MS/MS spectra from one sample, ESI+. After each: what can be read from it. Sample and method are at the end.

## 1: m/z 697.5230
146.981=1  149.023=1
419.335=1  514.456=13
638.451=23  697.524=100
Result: [M+Na]+ of SM 32:1;O2, C37H75N2O6P. (p = 0.95). RT = 310 s.
Peak formulas, by exact mass: 697.524 C37H75N2NaO6P+ (precursor); 638.451 C34H66NNaO6P+ loss of C3H9N; 146.981 C2H5NaO4P+

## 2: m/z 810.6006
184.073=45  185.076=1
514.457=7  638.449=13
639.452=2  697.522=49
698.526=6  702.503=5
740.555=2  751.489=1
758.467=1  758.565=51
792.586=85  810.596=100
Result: phosphatidylcholine; PC 38:4; C46H84NO8P; [M+H]+. Only the total of carbons and double bonds is known. RT = 311 s.
Peak formulas, by exact mass: 810.596 C46H85NO8P+ (precursor); 792.586 C46H83NO7P+ loss of H2O; 758.565 C42H81NO8P+ loss of C4H4; 702.503 C38H73NO8P+ loss of C8H12; 638.449 C36H65NO6P+ loss of C10H20O2; 184.073 C5H15NO4P+

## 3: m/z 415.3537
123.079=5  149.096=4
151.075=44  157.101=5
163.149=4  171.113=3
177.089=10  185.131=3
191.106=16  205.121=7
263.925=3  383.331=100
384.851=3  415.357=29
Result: Composition C28H47O2+; not identified further. (p = 0.95). RT = 316 s.
Peak formulas, by exact mass: 415.357 C28H47O2+ (precursor); 383.331 C27H43O+ loss of CH4O; 205.121 C13H17O2+; 191.106 C12H15O2+; 177.089 C11H13O2+; 157.101 C12H13+; 151.075 C9H11O2+; 149.096 C10H13O+; 123.079 C8H11O+

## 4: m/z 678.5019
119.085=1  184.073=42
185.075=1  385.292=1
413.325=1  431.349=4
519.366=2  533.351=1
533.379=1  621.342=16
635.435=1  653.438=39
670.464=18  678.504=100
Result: [M+H]+ of PC 28:0, C36H72NO8P (rule-based lipid annotation). RT = 327 s.
Peak formulas, by exact mass: 678.504 C36H73NO8P+ (precursor); 184.073 C5H15NO4P+

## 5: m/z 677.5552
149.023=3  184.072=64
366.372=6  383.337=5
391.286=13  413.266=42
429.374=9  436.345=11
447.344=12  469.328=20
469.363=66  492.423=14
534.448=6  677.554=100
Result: sphingomyelin; SM 32:0;O2; C37H77N2O6P; [M+H]+. Only the total of carbons and double bonds is known. RT = 334 s.
Peak formulas, by exact mass: 677.554 C37H78N2O6P+ (precursor); 469.363 C24H54O6P+; 366.372 C24H48NO+; 184.072 C5H15NO4P+; 149.023 C8H5O3+

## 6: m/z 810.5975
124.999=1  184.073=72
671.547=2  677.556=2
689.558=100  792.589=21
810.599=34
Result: Level 3: PC 38:4 | C46H84NO8P | [M+H]+. Sum composition; the individual chains are not resolved. RT = 334 s.
Peak formulas, by exact mass: 810.599 C46H85NO8P+ (precursor); 792.589 C46H83NO7P+ loss of H2O; 184.073 C5H15NO4P+

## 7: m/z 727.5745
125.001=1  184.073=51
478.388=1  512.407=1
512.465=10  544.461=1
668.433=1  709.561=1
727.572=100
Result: Lipid: SM 36:3;O2 (C41H79N2O6P, [M+H]+). RT = 338 s.
Peak formulas, by exact mass: 727.572 C41H80N2O6P+ (precursor); 184.073 C5H15NO4P+

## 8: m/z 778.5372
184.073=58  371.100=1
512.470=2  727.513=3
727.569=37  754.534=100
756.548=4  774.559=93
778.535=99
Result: Level 3: PC 36:6 | C44H76NO8P | [M+H]+. Only the total of carbons and double bonds is known. RT = 339 s.
Peak formulas, by exact mass: 778.535 C44H77NO8P+ (precursor); 184.073 C5H15NO4P+

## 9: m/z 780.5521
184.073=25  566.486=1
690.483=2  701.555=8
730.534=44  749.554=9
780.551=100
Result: Fragments are those of a phosphatidylcholine. Mass fits PC 36:5, C44H78NO8P, as [M+H]+. Only the total of carbons and double bonds is known. RT = 342 s.
Peak formulas, by exact mass: 780.551 C44H79NO8P+ (precursor); 730.534 C40H77NO8P+ loss of C4H2; 690.483 C40H69NO6P+ loss of C4H10O2; 184.073 C5H15NO4P+

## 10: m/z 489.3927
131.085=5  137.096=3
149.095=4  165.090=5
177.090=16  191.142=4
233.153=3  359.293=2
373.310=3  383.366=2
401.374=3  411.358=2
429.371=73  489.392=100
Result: Composition C31H53O4+; not identified further. (p = 0.98). RT = 346 s.
Peak formulas, by exact mass: 489.392 C31H53O4+ (precursor); 429.371 C29H49O2+ loss of C2H4O2; 401.374 C28H49O+ loss of C3H4O3; 191.142 C13H19O+; 177.090 C11H13O2+; 165.090 C10H13O2+; 149.095 C10H13O+; 137.096 C9H13O+; 131.085 C10H11+

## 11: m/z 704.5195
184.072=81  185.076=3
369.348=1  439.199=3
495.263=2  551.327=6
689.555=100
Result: PC 30:1, C38H74NO8P, [M+H]+; phosphatidylcholine by its class-specific fragments. Only the total of carbons and double bonds is known. RT = 348 s.
Peak formulas, by exact mass: 184.072 C5H15NO4P+

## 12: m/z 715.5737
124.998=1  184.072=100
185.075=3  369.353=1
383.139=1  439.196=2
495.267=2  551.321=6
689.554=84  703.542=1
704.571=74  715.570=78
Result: Lipid: SM 35:2;O2 (C40H79N2O6P, [M+H]+). Sum composition; the individual chains are not resolved. RT = 348 s.
Peak formulas, by exact mass: 715.570 C40H80N2O6P+ (precursor); 689.554 C38H78N2O6P+ loss of C2H2; 184.072 C5H15NO4P+

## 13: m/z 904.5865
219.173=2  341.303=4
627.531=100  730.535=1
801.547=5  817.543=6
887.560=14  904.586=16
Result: [M+NH4]+ of PI 38:4, C47H83O13P (rule-based lipid annotation). RT = 349 s.
Peak formulas, by exact mass: 904.586 C47H87NO13P+ (precursor); 887.560 C47H84O13P+ loss of NH3; 627.531 C41H71O4+; 341.303 C21H41O3+

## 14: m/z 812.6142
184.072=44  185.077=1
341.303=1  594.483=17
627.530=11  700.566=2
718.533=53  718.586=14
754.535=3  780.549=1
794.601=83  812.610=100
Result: PC 38:3, C46H86NO8P, [M+H]+; phosphatidylcholine by its class-specific fragments. RT = 356 s.
Peak formulas, by exact mass: 812.610 C46H87NO8P+ (precursor); 794.601 C46H85NO7P+ loss of H2O; 718.586 C44H81NO4P+ loss of C2H6O4; 718.533 C39H77NO8P+ loss of C7H10; 627.530 C41H71O4+ loss of C5H16NO4P; 594.483 C32H69NO6P+; 184.072 C5H15NO4P+

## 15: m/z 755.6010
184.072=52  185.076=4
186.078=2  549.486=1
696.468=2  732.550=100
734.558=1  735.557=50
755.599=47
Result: Level 3: SM 38:3;O2 | C43H83N2O6P | [M+H]+. Only the total of carbons and double bonds is known. RT = 378 s.
Peak formulas, by exact mass: 755.599 C43H84N2O6P+ (precursor); 184.072 C5H15NO4P+

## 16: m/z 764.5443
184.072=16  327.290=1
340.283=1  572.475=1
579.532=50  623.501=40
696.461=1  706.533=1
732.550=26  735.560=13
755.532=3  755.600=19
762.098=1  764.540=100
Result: Level 3: PS 34:0 | C40H78NO10P | [M+H]+. RT = 378 s.
Peak formulas, by exact mass: 764.540 C40H79NO10P+ (precursor); 623.501 C34H72O7P+ loss of C6H7NO3; 579.532 C37H71O4+ loss of C3H8NO6P

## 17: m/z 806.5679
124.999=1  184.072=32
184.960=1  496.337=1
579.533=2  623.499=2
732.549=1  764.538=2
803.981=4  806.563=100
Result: PC 38:6, C46H80NO8P, [M+H]+; phosphatidylcholine by its class-specific fragments. RT = 379 s.
Peak formulas, by exact mass: 806.563 C46H81NO8P+ (precursor); 579.533 C37H71O4+; 184.072 C5H15NO4P+

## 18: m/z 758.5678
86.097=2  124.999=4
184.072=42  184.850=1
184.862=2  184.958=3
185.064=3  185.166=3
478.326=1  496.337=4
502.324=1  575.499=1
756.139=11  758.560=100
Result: phosphatidylcholine; PC 34:2; C42H80NO8P; [M+H]+. RT = 381 s.
Peak formulas, by exact mass: 758.560 C42H81NO8P+ (precursor); 496.337 C24H51NO7P+; 184.072 C5H15NO4P+; 124.999 C2H6O4P+

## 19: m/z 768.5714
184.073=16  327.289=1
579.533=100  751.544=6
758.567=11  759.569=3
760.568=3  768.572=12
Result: [M+NH4]+ of PG 34:0, C40H79O10P (rule-based lipid annotation). Sum composition; the individual chains are not resolved. RT = 381 s.
Peak formulas, by exact mass: 768.572 C40H83NO10P+ (precursor); 751.544 C40H80O10P+ loss of NH3; 579.533 C37H71O4+ loss of C3H12NO6P

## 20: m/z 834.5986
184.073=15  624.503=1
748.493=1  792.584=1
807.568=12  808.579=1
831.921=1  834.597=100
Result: Level 3: PC 40:6 | C48H84NO8P | [M+H]+. RT = 403 s.
Peak formulas, by exact mass: 834.597 C48H85NO8P+ (precursor); 808.579 C46H83NO8P+ loss of C2H2; 792.584 C46H83NO7P+ loss of C2H2O; 748.493 C42H71NO8P+ loss of C6H14; 184.073 C5H15NO4P+

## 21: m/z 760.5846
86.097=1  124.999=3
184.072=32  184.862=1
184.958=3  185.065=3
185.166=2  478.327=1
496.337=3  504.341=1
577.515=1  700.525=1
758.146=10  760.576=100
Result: Fragments are those of a phosphatidylcholine. Mass fits PC 34:1, C42H82NO8P, as [M+H]+. Only the total of carbons and double bonds is known. RT = 412 s.
Peak formulas, by exact mass: 760.576 C42H83NO8P+ (precursor); 496.337 C24H51NO7P+; 184.072 C5H15NO4P+; 124.999 C2H6O4P+; 86.097 C5H12N+

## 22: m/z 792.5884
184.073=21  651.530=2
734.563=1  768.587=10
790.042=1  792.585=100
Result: [M+H]+ of PC O-38:6, C46H82NO7P (rule-based lipid annotation). Sum composition; the individual chains are not resolved. RT = 413 s.
Peak formulas, by exact mass: 792.585 C46H83NO7P+ (precursor); 184.073 C5H15NO4P+

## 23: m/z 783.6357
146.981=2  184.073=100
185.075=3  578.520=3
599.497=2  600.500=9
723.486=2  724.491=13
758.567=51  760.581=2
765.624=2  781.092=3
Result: Fragments are those of a sphingomyelin. Mass fits SM 40:3;O2, C45H87N2O6P, as [M+H]+. Only the total of carbons and double bonds is known. RT = 415 s.
Peak formulas, by exact mass: 184.073 C5H15NO4P+

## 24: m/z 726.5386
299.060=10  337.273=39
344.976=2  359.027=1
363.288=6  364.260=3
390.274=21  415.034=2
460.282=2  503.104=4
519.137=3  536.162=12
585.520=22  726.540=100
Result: [M+H]+ of PE O-36:4, C41H76NO7P. (p = 0.94). RT = 417 s.
Peak formulas, by exact mass: 726.540 C41H77NO7P+ (precursor); 585.520 C39H69O3+ loss of C2H8NO4P; 460.282 C23H43NO6P+; 390.274 C20H41NO4P+; 363.288 C23H39O3+; 337.273 C21H37O3+

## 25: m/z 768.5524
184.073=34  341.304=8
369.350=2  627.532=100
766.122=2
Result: Composition C43H79NO8P+; not identified further. (p = 0.99). RT = 424 s.
Peak formulas, by exact mass: 627.532 C41H71O4+ loss of C2H8NO4P; 341.304 C21H41O3+; 184.073 C5H15NO4P+

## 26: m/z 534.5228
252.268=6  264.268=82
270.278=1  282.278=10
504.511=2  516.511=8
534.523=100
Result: Composition C35H68NO2+; not identified further. (p = 1.00). RT = 429 s.
Peak formulas, by exact mass: 534.523 C35H68NO2+ (precursor); 516.511 C35H66NO+ loss of H2O; 282.278 C18H36NO+; 264.268 C18H34N+; 252.268 C17H34N+

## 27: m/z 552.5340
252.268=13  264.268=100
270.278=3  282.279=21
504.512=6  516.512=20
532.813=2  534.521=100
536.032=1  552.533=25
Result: ceramide; Cer 18:1;O2/17:0; C35H69NO3; [M+H]+. RT = 429 s.
Peak formulas, by exact mass: 552.533 C35H70NO3+ (precursor); 534.521 C35H68NO2+ loss of H2O; 516.512 C35H66NO+ loss of 2 H2O; 504.512 C34H66NO+ loss of CH4O2; 282.279 C18H36NO+; 264.268 C18H34N+; 252.268 C17H34N+

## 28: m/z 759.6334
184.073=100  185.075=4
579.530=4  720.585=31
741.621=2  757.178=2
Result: sphingomyelin; SM 38:1;O2; C43H87N2O6P; [M+H]+. Sum composition; the individual chains are not resolved. RT = 435 s.
Peak formulas, by exact mass: 184.073 C5H15NO4P+

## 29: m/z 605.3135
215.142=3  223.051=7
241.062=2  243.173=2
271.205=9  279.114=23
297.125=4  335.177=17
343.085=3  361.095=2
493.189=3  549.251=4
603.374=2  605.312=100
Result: Formula C33H50O6P2, ion [M+H]+. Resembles Bis (2,4-di-tert-butylphenyl) pentaerythritol diphosphite (CC(C)(C)c1ccc(OP2OCC3(CO2)COP(Oc2ccc(C(C)(C)C)cc2C(C)(C)C)OC3)c(C(C)(C)C)c1) but not peak for peak; possibly an isomer. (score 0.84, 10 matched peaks). RT = 439 s.
Peak formulas, by exact mass: 605.312 C33H51O6P2+ (precursor); 335.177 C19H28O3P+; 271.205 C19H27O+; 243.173 C17H23O+; 223.051 C11H12O3P+; 215.142 C15H19O+

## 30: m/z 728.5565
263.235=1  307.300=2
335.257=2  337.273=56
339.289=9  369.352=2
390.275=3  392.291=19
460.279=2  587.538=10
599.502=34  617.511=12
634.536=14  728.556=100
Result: Ion C41H79NO7P+, likely [M+H]+ of C41H78NO7P; structure open. (p = 0.99). RT = 442 s.
Peak formulas, by exact mass: 728.556 C41H79NO7P+ (precursor); 599.502 C39H67O4+ loss of C2H12NO3P; 587.538 C39H71O3+ loss of C2H8NO4P; 460.279 C23H43NO6P+; 390.275 C20H41NO4P+; 339.289 C21H39O3+; 337.273 C21H37O3+

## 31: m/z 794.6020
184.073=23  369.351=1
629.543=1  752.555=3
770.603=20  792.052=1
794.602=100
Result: Level 3: PC O-38:5 | C46H84NO7P | [M+H]+. RT = 443 s.
Peak formulas, by exact mass: 794.602 C46H85NO7P+ (precursor); 752.555 C43H79NO7P+ loss of C3H6; 184.073 C5H15NO4P+

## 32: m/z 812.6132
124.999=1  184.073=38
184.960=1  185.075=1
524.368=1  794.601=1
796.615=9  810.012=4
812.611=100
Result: phosphatidylcholine; PC 38:3; C46H86NO8P; [M+H]+. RT = 443 s.
Peak formulas, by exact mass: 812.611 C46H87NO8P+ (precursor); 184.073 C5H15NO4P+

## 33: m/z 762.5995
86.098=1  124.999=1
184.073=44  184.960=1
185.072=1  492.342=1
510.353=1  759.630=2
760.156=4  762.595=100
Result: [M+H]+ of PC 34:0, C42H84NO8P (rule-based lipid annotation). Only the total of carbons and double bonds is known. RT = 448 s.
Peak formulas, by exact mass: 762.595 C42H85NO8P+ (precursor); 184.073 C5H15NO4P+

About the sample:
Sample origin: Homo sapiens
Run details: material: plasma
Title: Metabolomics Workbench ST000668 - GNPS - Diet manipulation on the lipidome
